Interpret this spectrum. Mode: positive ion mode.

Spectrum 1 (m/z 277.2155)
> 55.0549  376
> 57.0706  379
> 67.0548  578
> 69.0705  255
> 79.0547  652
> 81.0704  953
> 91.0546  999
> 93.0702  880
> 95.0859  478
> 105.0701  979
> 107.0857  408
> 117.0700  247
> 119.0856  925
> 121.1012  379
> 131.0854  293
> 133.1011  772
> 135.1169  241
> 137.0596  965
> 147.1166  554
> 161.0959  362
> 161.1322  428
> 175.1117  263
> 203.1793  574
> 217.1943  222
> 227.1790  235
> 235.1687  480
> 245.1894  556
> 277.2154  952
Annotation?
Composition C18H29O2+; not identified further. Retention 3.1 min.
Annotated peaks: 277.2154 precursor; 245.1894 C17H25O+ loss of CH4O; 235.1687 C15H23O2+ loss of C3H6; 227.1790 C17H23+ loss of CH6O2; 217.1943 C16H25+ loss of C2H4O2; 203.1793 C15H23+ loss of C3H6O2; 175.1117 C12H15O+; 161.1322 C12H17+; 161.0959 C11H13O+; 147.1166 C11H15+; 137.0596 C8H9O2+; 135.1169 C10H15+; 133.1011 C10H13+; 131.0854 C10H11+; 121.1012 C9H13+; 119.0856 C9H11+; 117.0700 C9H9+; 107.0857 C8H11+; 105.0701 C8H9+; 95.0859 C7H11+; 93.0702 C7H9+; 91.0546 C7H7+; 81.0704 C6H9+; 79.0547 C6H7+; 69.0705 C5H9+; 67.0548 C5H7+; 57.0706 C4H9+; 55.0549 C4H7+

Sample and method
Sample origin: Mus musculus
Acquired on: Q Exactive Plus
Health: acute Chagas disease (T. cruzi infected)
Material: large intestine tissue
Intestine segment position: A
Treatment: vehicle
Time: 10 days of treatment
Study: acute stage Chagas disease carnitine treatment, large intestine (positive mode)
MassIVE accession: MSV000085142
